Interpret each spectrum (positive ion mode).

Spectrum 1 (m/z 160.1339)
160.134 | 100 precursor
158.118 | 2
133.034 | 1
120.083 | 2
110.011 | 1
107.003 | 1
102.089 | 2
102.063 | 3
101.060 | 64 C5H9O2+ (loss of C3H9N)
100.075 | 4 C5H10NO+ (loss of C3H8O)
86.097 | 2
84.960 | 1
84.082 | 3
83.049 | 26 C5H7O+ (loss of C3H11NO)
70.065 | 2 C4H8N+ (loss of C4H10O2)
60.082 | 10 C3H10N+
59.051 | 2
58.066 | 1 C3H8N+
Annotation?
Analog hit: Carnitine | C[N+](C)(C)CC(O)CC(=O)O | [M]+ | delta -1.9793 | +CH2 -O. Ion formula C8H18NO2+. Treat the relationship as a lead only. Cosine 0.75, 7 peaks. Eluted at 14 s.

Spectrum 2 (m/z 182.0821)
166.054 | 7
148.040 | 27
147.043 | 7
138.057 | 7
137.079 | 7
136.076 | 57 C8H10NO+ (loss of CH2O2)
131.018 | 6
123.043 | 43 C7H7O2+ (loss of C2H5NO)
120.052 | 8
119.050 | 51 C8H7O+ (loss of CH5NO2)
118.943 | 5
118.065 | 9 C8H8N+ (loss of CH2O2 + H2O)
107.050 | 13 C7H7O+ (loss of C2H5NO2)
96.052 | 5
95.050 | 46 C6H7O+ (loss of C3H5NO2)
92.053 | 6
91.055 | 100 C7H7+ (loss of C2H5NO3)
84.081 | 6
Best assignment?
C9H11NO3, [M+H]+: Tyrosine or an isomer (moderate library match). NC(Cc1ccc(O)cc1)C(=O)O. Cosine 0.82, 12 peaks. Eluted at 17 s.

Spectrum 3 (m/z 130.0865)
126.037 | 6
123.079 | 16
113.029 | 15
112.023 | 58
101.999 | 4
94.066 | 10 C6H8N+ (loss of 2 H2O)
86.098 | 7
85.010 | 5
84.081 | 100 C5H10N+ (loss of CH2O2)
Annotation?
Likely formula C6H11NO2 ([M+H]+, ion C6H12NO2+). Estimated probability 0.99. Eluted at 19 s.
Ranked candidates for C6H11NO2 [M+H]+: cycloleucine, NC1(C(=O)O)CCCC1: 14%; Pipecolic acid, O=C(O)C1CCCCN1: 3%; none of these: 83%

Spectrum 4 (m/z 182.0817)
166.051 | 15
148.040 | 25
147.043 | 5 C9H7O2+ (loss of H2O + NH3)
138.055 | 7
137.079 | 8
136.076 | 79 C8H10NO+ (loss of CH2O2)
124.046 | 8
123.081 | 6
123.044 | 50 C7H7O2+ (loss of C2H5NO)
120.053 | 8
119.050 | 81 C8H7O+ (loss of CH5NO2)
118.064 | 11 C8H8N+ (loss of CH2O2 + H2O)
109.064 | 5 C7H9O+ (loss of C2H3NO2)
107.049 | 13 C7H7O+ (loss of C2H5NO2)
96.050 | 5
95.049 | 44 C6H7O+ (loss of C3H5NO2)
92.057 | 8
91.055 | 100 C7H7+ (loss of C2H5NO3)
Annotation?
Level 3: C9H11NO3 | [M+H]+ | Tyrosine or isomer | NC(Cc1ccc(O)cc1)C(=O)O Could also be 3-Hydroxyphenylalanine (NC(Cc1cccc(O)c1)C(=O)O). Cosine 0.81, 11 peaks. Eluted at 19 s.

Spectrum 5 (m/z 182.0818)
167.044 | 6
166.051 | 5
165.044 | 3
148.040 | 42
147.045 | 7 C9H7O2+ (loss of H2O + NH3)
140.045 | 4
138.057 | 5
137.078 | 7
136.076 | 60 C8H10NO+ (loss of CH2O2)
123.044 | 37 C7H7O2+ (loss of C2H5NO)
120.049 | 6
119.049 | 56 C8H7O+ (loss of CH5NO2)
118.064 | 5 C8H8N+ (loss of CH2O2 + H2O)
107.050 | 18 C7H7O+ (loss of C2H5NO2)
105.044 | 4
95.049 | 45 C6H7O+ (loss of C3H5NO2)
92.057 | 7
91.054 | 100 C7H7+ (loss of C2H5NO3)
Best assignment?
C9H11NO3, [M+H]+: Tyrosine or an isomer (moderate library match). NC(Cc1ccc(O)cc1)C(=O)O The spectrum does not separate it from 3-Hydroxyphenylalanine (NC(Cc1cccc(O)c1)C(=O)O). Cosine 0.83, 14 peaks. Eluted at 22 s.

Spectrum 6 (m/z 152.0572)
152.057 | 21 precursor
136.035 | 4
136.016 | 7
135.030 | 100 C5H3N4O+ (loss of NH3)
110.035 | 32 C4H4N3O+ (loss of CH2N2)
109.051 | 5 C4H5N4+ (loss of HNCO)
107.033 | 6
90.947 | 4
86.992 | 4
Which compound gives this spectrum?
Ion formula C5H6N5O+; adduct and structure open. Estimated probability 1.00. Eluted at 23 s.

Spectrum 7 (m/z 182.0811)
167.046 | 14
166.050 | 14 C8H8NO3+ (loss of CH4)
165.041 | 8
149.041 | 6
148.040 | 100 C8H6NO2+ (loss of CH6O)
140.046 | 3
138.055 | 6 C7H8NO2+ (loss of C2H4O)
136.076 | 21 C8H10NO+ tyrosine immonium
123.045 | 16 C7H7O2+ (loss of C2H5NO)
122.023 | 4
120.046 | 10
119.050 | 23 C8H7O+ (loss of CH5NO2)
110.061 | 4
107.050 | 10 C7H7O+ hydroxybenzyl
105.045 | 4
95.050 | 13 C6H7O+ from *c1ccc(O)cc1
92.051 | 4
91.055 | 48 C7H7+ benzyl/tropylium
What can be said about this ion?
Best structure, with high confidence: Tyrosine, NC(Cc1ccc(O)cc1)C(=O)O (C9H11NO3, [M+H]+). Likely class: Carboxylic acids and derivatives. Estimated probability 0.94. Eluted at 24 s.
Ranked candidates for C9H11NO3 [M+H]+: Tyrosine, NC(Cc1ccc(O)cc1)C(=O)O: 94%; none of these: 6%

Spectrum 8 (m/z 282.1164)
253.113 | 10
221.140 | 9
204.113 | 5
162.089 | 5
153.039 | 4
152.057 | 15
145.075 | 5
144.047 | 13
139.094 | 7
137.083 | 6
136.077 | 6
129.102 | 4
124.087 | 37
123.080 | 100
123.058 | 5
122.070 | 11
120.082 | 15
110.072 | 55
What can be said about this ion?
Unknown. Eluted at 32 s.

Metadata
Source: Homo sapiens
Acquired on: maXis
Preparation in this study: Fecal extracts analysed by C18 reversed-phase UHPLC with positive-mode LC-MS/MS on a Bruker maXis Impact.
Treatment: ketone supplementation with ketogenic diet
Material: feces
Method: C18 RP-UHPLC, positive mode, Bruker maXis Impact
Time: post supplementation
Dataset: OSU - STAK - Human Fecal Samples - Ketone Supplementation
Keywords: fecal, ketone, human
